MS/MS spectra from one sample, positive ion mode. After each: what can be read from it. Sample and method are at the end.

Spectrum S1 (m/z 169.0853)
    56.966 15.75
    79.055 7.81 <C6H7+ loss of C3H6O3>
    81.071 30.69 <C6H9+ loss of C3H4O3>
    84.960 29.88
    109.065 100.00 <C7H9O+ loss of C2H4O2>
    111.045 30.30 <C6H7O2+ loss of C3H6O>
    116.967 9.29
    123.081 48.17 <C8H11O+ loss of CH2O2>
    127.076 10.97 <C7H11O2+ loss of C2H2O>
    130.982 7.82
    141.091 6.34 <C8H13O2+ loss of CO>
    154.942 9.09
    159.013 8.88
    169.086 24.16 <C9H13O3+ precursor>
Result: Likely formula C9H12O3 ([M+H]+, ion C9H13O3+). Confidence 0.90.
Possible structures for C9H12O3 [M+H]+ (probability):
  3-methyl-2-(3-oxobutyl)-2H-furan-5-one, CC(=O)CCC1OC(=O)C=C1C 0.18
  3,5-dimethyl-5-(2-oxopropyl)furan-2-one, CC(=O)CC1(C)C=C(C)C(=O)O1 0.14
  CC(=O)CCC1=C(C)COC1=O (in silico) 0.07
  CC(=O)CC1OC(=O)C(C)=C1C (in silico) 0.03
  something else 0.58

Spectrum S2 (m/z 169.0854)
    56.966 14.89
    81.071 35.40 <C6H9+ loss of C3H4O3>
    84.960 29.59
    102.971 5.94
    109.065 100.00 <C7H9O+ loss of C2H4O2>
    111.045 23.73 <C6H7O2+ loss of C3H6O>
    116.967 6.76
    123.081 49.32 <C8H11O+ loss of CH2O2>
    127.076 12.95 <C7H11O2+ loss of C2H2O>
    130.982 9.88
    151.076 7.70 <C9H11O2+ loss of H2O>
    154.942 10.57
    159.013 6.24
    169.086 22.64 <C9H13O3+ precursor>
Result: Likely formula C9H12O3 ([M+H]+, ion C9H13O3+). Confidence 0.90.
Possible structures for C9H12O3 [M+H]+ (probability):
  3-methyl-2-(3-oxobutyl)-2H-furan-5-one, CC(=O)CCC1OC(=O)C=C1C 0.18
  3,5-dimethyl-5-(2-oxopropyl)furan-2-one, CC(=O)CC1(C)C=C(C)C(=O)O1 0.14
  CC(=O)CCC1=C(C)COC1=O (in silico) 0.07
  CC(=O)CC1OC(=O)C(C)=C1C (in silico) 0.03
  something else 0.58

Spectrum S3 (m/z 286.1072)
    107.050 60.16 <C7H7O+ loss of C9H9NO3>
    121.029 100.00 <C7H5O2+ loss of C9H11NO2>
    126.128 13.87
    127.131 5.28
    132.045 11.79 <C8H6NO+ loss of C8H10O3>
    134.061 20.84 <C8H8NO+ loss of C8H8O3>
    135.045 9.47 <C8H7O2+ loss of C8H9NO2>
    146.061 17.27 <C9H8NO+ loss of C7H8O3>
    152.071 7.47 <C8H10NO2+ loss of C8H6O2>
    164.071 7.03 <C9H10NO2+ loss of C7H6O2>
    204.104 6.16
    240.103 15.23 <C15H14NO2+ loss of CH2O2>
    268.098 19.06 <C16H14NO3+ loss of H2O>
    286.108 45.43 <C16H16NO4+ precursor>
Result: Ion formula C16H16NO4+; adduct and structure open. Confidence 1.00.

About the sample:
Acquired on: Q Exactive
Preparation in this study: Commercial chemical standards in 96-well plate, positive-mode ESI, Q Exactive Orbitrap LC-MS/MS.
Method: positive ESI, Q Exactive Orbitrap
Material: 3-(4-HYDROXYPHENYL)PYRUVATE
Run type: standard
Data set: MSMS-Chooser - GNPS00005
